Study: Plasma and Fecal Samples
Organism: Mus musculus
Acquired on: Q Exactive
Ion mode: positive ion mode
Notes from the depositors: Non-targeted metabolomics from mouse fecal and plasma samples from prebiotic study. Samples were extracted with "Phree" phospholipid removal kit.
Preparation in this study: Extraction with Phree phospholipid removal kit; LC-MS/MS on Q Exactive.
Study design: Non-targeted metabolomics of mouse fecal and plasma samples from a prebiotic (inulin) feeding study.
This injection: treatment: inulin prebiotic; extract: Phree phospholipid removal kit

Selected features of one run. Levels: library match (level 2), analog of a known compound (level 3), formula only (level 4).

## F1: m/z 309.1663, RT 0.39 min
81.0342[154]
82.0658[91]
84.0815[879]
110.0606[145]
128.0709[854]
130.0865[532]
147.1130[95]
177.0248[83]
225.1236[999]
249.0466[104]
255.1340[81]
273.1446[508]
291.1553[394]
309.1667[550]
Formula C12H24N2O7, ion [M+H]+. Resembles fructosyl-lysine (NC(CCCCNCC(=O)C(O)C(O)C(O)CO)C(=O)O) but not peak for peak; possibly an isomer.
Fragment ions: m/z 81.0342 C5H5O+; m/z 82.0658 C5H8N+; m/z 84.0815 C5H10N+; m/z 110.0606 C6H8NO+ (loss of C6H17NO6); m/z 128.0709 C6H10NO2+ (loss of C6H15NO5); m/z 130.0865 C6H12NO2+ (loss of C6H13NO5); m/z 147.1130 C6H15N2O2+ (loss of C6H10O5); m/z 225.1236 C11H17N2O3+ (loss of CH8O4); m/z 255.1340 C12H19N2O4+ (loss of 3 H2O); m/z 273.1446 C12H21N2O5+ (loss of 2 H2O); m/z 291.1553 C12H23N2O6+ (loss of H2O); m/z 309.1667 C12H25N2O7+ (precursor)

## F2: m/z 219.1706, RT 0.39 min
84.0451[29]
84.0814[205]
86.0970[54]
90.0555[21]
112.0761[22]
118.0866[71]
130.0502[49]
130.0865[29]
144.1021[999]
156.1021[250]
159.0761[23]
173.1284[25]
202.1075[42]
Ion formula C10H23N2O3+; adduct and structure open. Confidence 0.99.
Fragment ions: m/z 84.0814 C5H10N+ (loss of C5H13NO3); m/z 86.0970 C5H12N+ (loss of C5H11NO3); m/z 118.0866 C5H12NO2+ (loss of C5H11NO); m/z 144.1021 C7H14NO2+ (loss of C3H9NO); m/z 156.1021 C8H14NO2+ (loss of C2H9NO)

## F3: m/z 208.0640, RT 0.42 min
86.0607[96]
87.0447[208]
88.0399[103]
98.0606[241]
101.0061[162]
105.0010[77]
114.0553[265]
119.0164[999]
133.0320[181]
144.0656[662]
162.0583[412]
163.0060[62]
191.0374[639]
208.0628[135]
Ion formula C7H14NO4S+; adduct and structure open. Confidence 1.00.
Fragment ions: m/z 86.0607 C4H8NO+ (loss of C3H6O3S); m/z 87.0447 C4H7O2+ (loss of C3H7NO2S); m/z 88.0399 C3H6NO2+ (loss of C4H8O2S); m/z 98.0606 C5H8NO+ (loss of C2H6O3S); m/z 101.0061 C4H5OS+ (loss of C3H9NO3); m/z 105.0010 C3H5O2S+ (loss of C4H9NO2); m/z 114.0553 C5H8NO2+ (loss of C2H6O2S); m/z 119.0164 C4H7O2S+ (loss of C3H7NO2); m/z 133.0320 C5H9O2S+ (loss of C2H5NO2); m/z 144.0656 C6H10NO3+ (loss of CH4OS); m/z 162.0583 C6H12NO2S+ (loss of CH2O2); m/z 163.0060 C5H7O4S+ (loss of C2H7N); m/z 191.0374 C7H11O4S+ (loss of NH3); m/z 208.0628 C7H14NO4S+ (precursor)

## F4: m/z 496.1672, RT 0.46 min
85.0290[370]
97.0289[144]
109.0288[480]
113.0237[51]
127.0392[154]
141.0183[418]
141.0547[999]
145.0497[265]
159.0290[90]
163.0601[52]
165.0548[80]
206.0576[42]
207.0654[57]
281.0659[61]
Ion C19H30NO14+, likely [M+NH4]+ of C19H26O14; structure open. Confidence 0.93.
Fragment ions: m/z 85.0290 C4H5O2+; m/z 97.0289 C5H5O2+; m/z 109.0288 C6H5O2+; m/z 113.0237 C5H5O3+; m/z 127.0392 C6H7O3+; m/z 141.0183 C6H5O4+; m/z 141.0547 C7H9O3+; m/z 145.0497 C6H9O4+; m/z 159.0290 C6H7O5+; m/z 163.0601 C6H11O5+; m/z 165.0548 C9H9O3+; m/z 207.0654 C11H11O4+

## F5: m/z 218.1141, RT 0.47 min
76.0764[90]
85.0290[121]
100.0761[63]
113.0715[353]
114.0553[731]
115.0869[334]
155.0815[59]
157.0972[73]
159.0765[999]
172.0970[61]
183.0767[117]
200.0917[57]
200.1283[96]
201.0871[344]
Tentative: Acetylcitrulline (C8H15N3O4, [M+H]+), CC(=O)NC(CCCNC(N)=O)C(=O)O, or a close isomer.
Fragment ions: m/z 113.0715 C5H9N2O+ (loss of C3H7NO3); m/z 114.0553 C5H8NO2+ (loss of C3H8N2O2); m/z 115.0869 C5H11N2O+ (loss of C3H5NO3); m/z 155.0815 C7H11N2O2+ (loss of CH5NO2); m/z 157.0972 C7H13N2O2+ (loss of CH3NO2); m/z 159.0765 C6H11N2O3+ (loss of C2H5NO); m/z 183.0767 C8H11N2O3+ (loss of H2O + NH3); m/z 201.0871 C8H13N2O4+ (loss of NH3)

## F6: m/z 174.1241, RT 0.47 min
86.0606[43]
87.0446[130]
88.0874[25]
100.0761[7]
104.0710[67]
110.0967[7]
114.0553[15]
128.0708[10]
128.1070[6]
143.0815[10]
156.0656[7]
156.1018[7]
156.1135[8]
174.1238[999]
Ion C7H16N3O2+, likely [M+H]+ of C7H15N3O2; structure open. Confidence 0.96.
Fragment ions: m/z 86.0606 C4H8NO+ (loss of C3H8N2O); m/z 87.0446 C4H7O2+ (loss of C3H9N3); m/z 88.0874 C3H10N3+ (loss of C4H6O2); m/z 100.0761 C5H10NO+ (loss of C2H6N2O); m/z 104.0710 C4H10NO2+ (loss of C3H6N2); m/z 114.0553 C5H8NO2+ (loss of C2H8N2); m/z 128.0708 C6H10NO2+ (loss of CH6N2); m/z 143.0815 C6H11N2O2+ (loss of CH5N); m/z 156.1135 C7H14N3O+ (loss of H2O); m/z 174.1238 C7H16N3O2+ (precursor)
Structure candidates for C7H15N3O2 [M+H]+, most likely first: CN=C(NC)NCCCC(=O)O (in silico), p=0.23; something else, p=0.77

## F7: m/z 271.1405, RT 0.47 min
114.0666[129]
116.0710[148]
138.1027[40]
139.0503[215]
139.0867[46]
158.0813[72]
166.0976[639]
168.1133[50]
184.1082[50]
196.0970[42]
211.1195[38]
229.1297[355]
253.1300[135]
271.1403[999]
Ion C11H19N4O4+, likely [M+H]+ of C11H18N4O4; structure open. Confidence 0.97.
Fragment ions: m/z 114.0666 C4H8N3O+ (loss of C7H11NO3); m/z 116.0710 C5H10NO2+ (loss of C6H9N3O2); m/z 138.1027 C7H12N3+ (loss of C4H7NO4); m/z 139.0503 C6H7N2O2+ (loss of C5H12N2O2); m/z 139.0867 C7H11N2O+ (loss of C4H8N2O3); m/z 158.0813 C7H12NO3+ (loss of C4H7N3O); m/z 166.0976 C8H12N3O+ (loss of C3H7NO3); m/z 168.1133 C8H14N3O+ (loss of C3H5NO3); m/z 184.1082 C8H14N3O2+ (loss of C3H5NO2); m/z 196.0970 C10H14NO3+ (loss of CH5N3O); m/z 211.1195 C9H15N4O2+ (loss of C2H4O2); m/z 229.1297 C9H17N4O3+ (loss of C2H2O); m/z 253.1300 C11H17N4O3+ (loss of H2O); m/z 271.1403 C11H19N4O4+ (precursor)
Structure candidates for C11H18N4O4 [M+H]+, most likely first: CC(=O)NC(CCCN=C1NC(=O)C(C)N1)C(=O)O (in silico), p=0.17; something else, p=0.83

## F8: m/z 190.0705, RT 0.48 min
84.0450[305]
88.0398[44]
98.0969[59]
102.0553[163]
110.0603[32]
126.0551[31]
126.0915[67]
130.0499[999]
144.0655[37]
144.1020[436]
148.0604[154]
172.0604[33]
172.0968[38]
C7H11NO5, seen as [M+H]+. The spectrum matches N-acetyl-dl-glutamic acid, CC(=O)NC(CCC(=O)O)C(=O)O (MSI level 2).
Fragment ions: m/z 84.0450 C4H6NO+ (loss of C3H6O4); m/z 102.0553 C4H8NO2+ (loss of C3H4O3); m/z 126.0551 C6H8NO2+ (loss of CH2O2 + H2O); m/z 130.0499 C5H8NO3+ (loss of C2H4O2); m/z 144.0655 C6H10NO3+ (loss of CH2O2); m/z 148.0604 C5H10NO4+ (loss of C2H2O); m/z 172.0604 C7H10NO4+ (loss of H2O)

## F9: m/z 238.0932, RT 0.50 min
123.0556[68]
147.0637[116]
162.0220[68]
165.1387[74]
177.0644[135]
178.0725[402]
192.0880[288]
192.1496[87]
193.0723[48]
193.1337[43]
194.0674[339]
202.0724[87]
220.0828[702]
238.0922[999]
Formula C9H11N5O3, ion [M+H]+. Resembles Biopterin (CC(O)C(O)c1cnc2[nH]c(N)nc(=O)c2n1) but not peak for peak; possibly an isomer.
Fragment ions: m/z 177.0644 C7H7N5O+•; m/z 178.0725 C7H8N5O+ (loss of C2H4O2); m/z 192.0880 C8H10N5O+ (loss of CH2O2); m/z 193.0723 C8H9N4O2+ (loss of CH3NO); m/z 194.0674 C7H8N5O2+ (loss of C2H4O); m/z 202.0724 C9H8N5O+ (loss of 2 H2O); m/z 220.0828 C9H10N5O2+ (loss of H2O); m/z 238.0922 C9H12N5O3+ (precursor)

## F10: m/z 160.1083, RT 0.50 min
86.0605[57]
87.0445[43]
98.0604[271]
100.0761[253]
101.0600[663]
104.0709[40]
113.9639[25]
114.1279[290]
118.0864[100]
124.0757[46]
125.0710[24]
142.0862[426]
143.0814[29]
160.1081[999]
Ion C6H14N3O2+, likely [M+H]+ of C6H13N3O2; structure open. Confidence 0.93.
Fragment ions: m/z 86.0605 C4H8NO+ (loss of C2H6N2O); m/z 87.0445 C4H7O2+ (loss of C2H7N3); m/z 98.0604 C5H8NO+ (loss of CH6N2O); m/z 100.0761 C5H10NO+ (loss of CH4N2O); m/z 101.0600 C5H9O2+ (loss of CH5N3); m/z 104.0709 C4H10NO2+ (loss of C2H4N2); m/z 118.0864 C5H12NO2+ (loss of CH2N2); m/z 143.0814 C6H11N2O2+ (loss of NH3); m/z 160.1081 C6H14N3O2+ (precursor)
Structure candidates for C6H13N3O2 [M+H]+, most likely first: delta-guanidinovaleric acid, N=C(N)NCCCCC(=O)O, p=0.14; something else, p=0.86

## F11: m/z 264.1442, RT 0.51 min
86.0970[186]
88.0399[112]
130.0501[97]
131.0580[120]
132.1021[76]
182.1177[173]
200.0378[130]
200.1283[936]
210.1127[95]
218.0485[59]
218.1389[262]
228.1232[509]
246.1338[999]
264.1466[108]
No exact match. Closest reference: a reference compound, CC(C)CC(NC(C=O)C(O)C(O)C(O)CO)C(=O)O ([M+H]+ 294.1547), shifted by -30.0106 (-CH2O). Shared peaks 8, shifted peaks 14. Likely C11H21NO6, observed as [M+H]+. The scaffold is a hypothesis.
Fragment ions: m/z 86.0970 C5H12N+ (loss of C6H10O6); m/z 88.0399 C3H6NO2+ (loss of C8H16O4); m/z 130.0501 C5H8NO3+ (loss of C6H14O3); m/z 132.1021 C6H14NO2+ (loss of C5H8O4); m/z 182.1177 C10H16NO2+ (loss of CH6O4); m/z 200.1283 C10H18NO3+ (loss of CH2O2 + H2O); m/z 210.1127 C11H16NO3+ (loss of 3 H2O); m/z 218.1389 C10H20NO4+ (loss of CH2O2); m/z 228.1232 C11H18NO4+ (loss of 2 H2O); m/z 246.1338 C11H20NO5+ (loss of H2O); m/z 264.1466 C11H22NO6+ (precursor)

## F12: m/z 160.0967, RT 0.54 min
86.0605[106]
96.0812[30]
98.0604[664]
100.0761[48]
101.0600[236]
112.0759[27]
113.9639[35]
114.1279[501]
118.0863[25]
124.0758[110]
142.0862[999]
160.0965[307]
Ion C7H14NO3+, likely [M+H]+ of C7H13NO3; structure open. Class: Pyrrolidines. Confidence 0.98.
Fragment ions: m/z 86.0605 C4H8NO+ (loss of C3H6O2); m/z 98.0604 C5H8NO+ (loss of C2H6O2); m/z 100.0761 C5H10NO+ (loss of C2H4O2); m/z 101.0600 C5H9O2+ (loss of C2H5NO); m/z 124.0758 C7H10NO+ (loss of 2 H2O); m/z 142.0862 C7H12NO2+ (loss of H2O); m/z 160.0965 C7H14NO3+ (precursor)
Structure candidates for C7H13NO3 [M+H]+, most likely first: 1-(2,3-dihydroxypropyl)pyrrolidin-2-one, O=C1CCCN1CC(O)CO (in silico), p=0.19; something else, p=0.81
